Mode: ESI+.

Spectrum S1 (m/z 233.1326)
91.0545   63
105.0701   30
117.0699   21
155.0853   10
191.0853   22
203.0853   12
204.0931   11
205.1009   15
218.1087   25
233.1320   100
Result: Ion formula C18H17+; adduct and structure open. Estimated probability 1.00. tR 268 s.
Peak assignments: 91.0545 = C7H7+; 105.0701 = C8H9+; 117.0699 = C9H9+; 155.0853 = C12H11+; 191.0853 = C15H11+; 203.0853 = C16H11+; 204.0931 = C16H12+•; 205.1009 = C16H13+; 218.1087 = C17H14+•; 233.1320 = C18H17+ (precursor)

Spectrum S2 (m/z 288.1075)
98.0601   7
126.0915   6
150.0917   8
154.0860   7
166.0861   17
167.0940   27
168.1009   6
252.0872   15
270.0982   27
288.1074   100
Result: Tentative composition C12H18NO7+. Estimated probability 0.79. tR 19 s.
Peak assignments: 98.0601 = C5H8NO+; 126.0915 = C7H12NO+; 150.0917 = C9H12NO+; 154.0860 = C8H12NO2+; 166.0861 = C9H12NO2+; 167.0940 = C9H13NO2+•; 252.0872 = C12H14NO5+; 270.0982 = C12H16NO6+; 288.1074 = C12H18NO7+ (precursor)

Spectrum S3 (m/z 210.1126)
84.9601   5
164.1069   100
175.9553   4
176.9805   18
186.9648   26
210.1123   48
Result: Ion formula C11H16NO3+; adduct and structure open. Estimated probability 0.98. tR 21 s.
Peak assignments: 164.1069 = C10H14NO+; 210.1123 = C11H16NO3+ (precursor)

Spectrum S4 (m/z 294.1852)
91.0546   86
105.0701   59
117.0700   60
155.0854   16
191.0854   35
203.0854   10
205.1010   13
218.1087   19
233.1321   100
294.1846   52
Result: Ion formula C20H24NO+; adduct and structure open. Estimated probability 1.00. tR 278 s.
Peak assignments: 91.0546 = C7H7+; 105.0701 = C8H9+; 117.0700 = C9H9+; 155.0854 = C12H11+; 191.0854 = C15H11+; 205.1010 = C16H13+; 218.1087 = C17H14+•; 233.1321 = C18H17+; 294.1846 = C20H24NO+ (precursor)

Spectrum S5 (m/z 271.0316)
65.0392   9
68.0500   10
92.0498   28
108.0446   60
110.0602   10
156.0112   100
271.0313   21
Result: sulfamethizole, C9H10N4O2S2, [M+H]+, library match (level 2). SMILES Cc1nnc(NS(=O)(=O)c2ccc(N)cc2)s1. tR 168 s.
Peak assignments: 65.0392 = C5H5+; 68.0500 = C4H6N+; 92.0498 = C6H6N+ (*c1ccc(N)cc1); 108.0446 = C6H6NO+; 110.0602 = C6H8NO+; 156.0112 = C6H6NO2S+ (*S(=O)(=O)c1ccc(N)cc1); 271.0313 = C9H11N4O2S2+ (precursor)

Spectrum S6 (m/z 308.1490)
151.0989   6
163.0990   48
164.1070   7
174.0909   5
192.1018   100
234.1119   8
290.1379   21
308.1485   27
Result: Ion formula C16H22NO5+; adduct and structure open. Estimated probability 0.99. tR 88 s.
Peak assignments: 163.0990 = C10H13NO+•; 164.1070 = C10H14NO+; 174.0909 = C11H12NO+; 192.1018 = C11H14NO2+; 234.1119 = C13H16NO3+; 290.1379 = C16H20NO4+; 308.1485 = C16H22NO5+ (precursor)

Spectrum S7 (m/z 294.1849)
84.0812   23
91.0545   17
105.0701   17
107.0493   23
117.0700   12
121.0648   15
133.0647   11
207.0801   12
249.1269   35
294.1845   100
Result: C20H24NO+; most likely C20H23NO as [M+H]+. No structure assigned. Estimated probability 0.97. tR 239 s.
Peak assignments: 84.0812 = C5H10N+; 91.0545 = C7H7+; 105.0701 = C8H9+; 107.0493 = C7H7O+; 117.0700 = C9H9+; 121.0648 = C8H9O+; 133.0647 = C9H9O+; 207.0801 = C15H11O+; 249.1269 = C18H17O+; 294.1845 = C20H24NO+ (precursor)

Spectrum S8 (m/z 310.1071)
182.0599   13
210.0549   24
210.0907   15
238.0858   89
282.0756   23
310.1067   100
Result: Tentative composition C18H16NO4+. Estimated probability 0.58. tR 156 s.
Peak assignments: 182.0599 = C12H8NO+; 210.0549 = C13H8NO2+; 210.0907 = C14H12NO+; 238.0858 = C15H12NO2+; 282.0756 = C16H12NO4+; 310.1067 = C18H16NO4+ (precursor)

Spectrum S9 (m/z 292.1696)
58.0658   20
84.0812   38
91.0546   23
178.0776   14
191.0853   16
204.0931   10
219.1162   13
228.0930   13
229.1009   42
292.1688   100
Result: C20H22NO+; most likely C20H21NO as [M+H]+. No structure assigned. Estimated probability 0.91. tR 233 s.
Ranked candidates for C20H21NO [M+H]+: CN(C)CCC=C1c2ccccc2C2OC2c2ccccc21 24%; CN(C)CCC=C1c2ccccc2CC(=O)c2ccccc21 (in silico) 14%; other 62%
Peak assignments: 58.0658 = C3H8N+; 84.0812 = C5H10N+; 91.0546 = C7H7+; 178.0776 = C14H10+•; 191.0853 = C15H11+; 204.0931 = C16H12+•; 219.1162 = C17H15+; 228.0930 = C18H12+•; 229.1009 = C18H13+; 292.1688 = C20H22NO+ (precursor)

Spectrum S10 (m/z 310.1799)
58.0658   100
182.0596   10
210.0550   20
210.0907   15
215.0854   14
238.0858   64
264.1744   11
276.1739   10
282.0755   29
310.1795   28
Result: Ion formula C20H24NO2+; adduct and structure open. Estimated probability 0.99. tR 221 s.
Peak assignments: 58.0658 = C3H8N+; 182.0596 = C12H8NO+; 210.0550 = C13H8NO2+; 210.0907 = C14H12NO+; 215.0854 = C17H11+; 238.0858 = C15H12NO2+; 264.1744 = C19H22N+; 310.1795 = C20H24NO2+ (precursor)

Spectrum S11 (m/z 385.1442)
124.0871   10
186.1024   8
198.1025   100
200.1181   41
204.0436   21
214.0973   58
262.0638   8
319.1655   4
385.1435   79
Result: C18H21N6O2S+; most likely C18H20N6O2S as [M+H]+. No structure assigned. Class: Benzene and substituted derivatives. Estimated probability 0.97. tR 260 s.
Ranked candidates for C18H20N6O2S [M+H]+: Cc1cc(C)nc(Nc2ccc(S(=O)(=O)Nc3nc(C)cc(C)n3)cc2)n1 (in silico) 23%; other 77%
Peak assignments: 124.0871 = C6H10N3+; 186.1024 = C11H12N3+; 200.1181 = C12H14N3+; 214.0973 = C12H12N3O+; 319.1655 = C18H19N6+; 385.1435 = C18H21N6O2S+ (precursor)

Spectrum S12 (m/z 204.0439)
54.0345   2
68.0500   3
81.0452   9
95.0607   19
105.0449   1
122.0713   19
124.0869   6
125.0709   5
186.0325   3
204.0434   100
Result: Ion formula C6H10N3O3S+; adduct and structure open. Estimated probability 0.99. tR 142 s.
Peak assignments: 54.0345 = C3H4N+; 68.0500 = C4H6N+; 81.0452 = C4H5N2+; 95.0607 = C5H7N2+; 105.0449 = C6H5N2+; 122.0713 = C6H8N3+; 124.0869 = C6H10N3+; 125.0709 = C6H9N2O+; 186.0325 = C6H8N3O2S+; 204.0434 = C6H10N3O3S+ (precursor)

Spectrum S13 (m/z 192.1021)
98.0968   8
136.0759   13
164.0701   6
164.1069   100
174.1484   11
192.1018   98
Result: Ion formula C11H14NO2+; adduct and structure open. Estimated probability 0.97. tR 18 s.
Peak assignments: 136.0759 = C8H10NO+; 164.0701 = C9H10NO2+; 164.1069 = C10H14NO+; 192.1018 = C11H14NO2+ (precursor)

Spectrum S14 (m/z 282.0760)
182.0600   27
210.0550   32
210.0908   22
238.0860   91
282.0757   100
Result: C16H12NO4+; most likely C16H11NO4 as [M+H]+. No structure assigned. Estimated probability 0.79. tR 30 s.
Peak assignments: 182.0600 = C12H8NO+; 210.0550 = C13H8NO2+; 210.0908 = C14H12NO+; 238.0860 = C15H12NO2+; 282.0757 = C16H12NO4+ (precursor)

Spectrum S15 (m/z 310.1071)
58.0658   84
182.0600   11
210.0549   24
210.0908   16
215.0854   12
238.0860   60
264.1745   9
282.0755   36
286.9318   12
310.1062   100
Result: The ion is best explained as C18H16NO4+. tR 221 s.
Peak assignments: 58.0658 = C3H8N+; 182.0600 = C12H8NO+; 210.0549 = C13H8NO2+; 210.0908 = C14H12NO+; 215.0854 = C17H11+; 238.0860 = C15H12NO2+; 282.0755 = C16H12NO4+; 310.1062 = C18H16NO4+ (precursor)

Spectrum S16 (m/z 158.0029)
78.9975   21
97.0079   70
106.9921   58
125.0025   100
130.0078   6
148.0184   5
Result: No confident match or formula. tR 159 s.

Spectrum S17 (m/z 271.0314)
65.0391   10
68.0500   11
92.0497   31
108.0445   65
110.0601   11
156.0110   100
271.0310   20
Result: C9H10N4O2S2, seen as [M+H]+. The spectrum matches sulfamethizole, Cc1nnc(NS(=O)(=O)c2ccc(N)cc2)s1 (MSI level 2). tR 147 s.
Peak assignments: 65.0391 = C5H5+; 68.0500 = C4H6N+; 92.0497 = C6H6N+ (*c1ccc(N)cc1); 108.0445 = C6H6NO+; 110.0601 = C6H8NO+; 156.0110 = C6H6NO2S+ (*S(=O)(=O)c1ccc(N)cc1); 271.0310 = C9H11N4O2S2+ (precursor)

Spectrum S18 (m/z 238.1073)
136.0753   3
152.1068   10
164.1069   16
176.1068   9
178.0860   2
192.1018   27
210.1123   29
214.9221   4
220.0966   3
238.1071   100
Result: C12H16NO4+; most likely C12H15NO4 as [M+H]+. No structure assigned. Estimated probability 0.75. tR 25 s.
Peak assignments: 136.0753 = C8H10NO+; 152.1068 = C9H14NO+; 164.1069 = C10H14NO+; 176.1068 = C11H14NO+; 178.0860 = C10H12NO2+; 192.1018 = C11H14NO2+; 210.1123 = C11H16NO3+; 220.0966 = C12H14NO3+; 238.1071 = C12H16NO4+ (precursor)

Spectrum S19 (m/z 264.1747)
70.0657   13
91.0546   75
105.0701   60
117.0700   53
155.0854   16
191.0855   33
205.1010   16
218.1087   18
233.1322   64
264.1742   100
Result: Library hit: Nortriptyline; C19H21N; [M+H]+; CNCCC=C1c2ccccc2CCc2ccccc21. tR 267 s.
Peak assignments: 70.0657 = C4H8N+; 91.0546 = C7H7+ benzyl/tropylium; 105.0701 = C8H9+; 117.0700 = C9H9+; 155.0854 = C12H11+; 191.0855 = C15H11+; 205.1010 = C16H13+ (*C=C1c2ccccc2CCc2ccccc21); 218.1087 = C17H14+•; 233.1322 = C18H17+; 264.1742 = C19H22N+ (precursor)

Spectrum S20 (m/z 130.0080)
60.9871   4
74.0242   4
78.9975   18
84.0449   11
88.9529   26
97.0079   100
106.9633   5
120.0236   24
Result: No annotation. tR 170 s.

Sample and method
Acquired on: Q Exactive Plus
Run details: extract: methanol/dichloromethane/ethyl acetate/acetonitrile 1:1:1:1; method: C18 reverse phase, positive mode, Q Exactive Plus; run type: standard
Study: Universtiy of Oklahoma USA soils 2019
Keywords: soil, citizen science
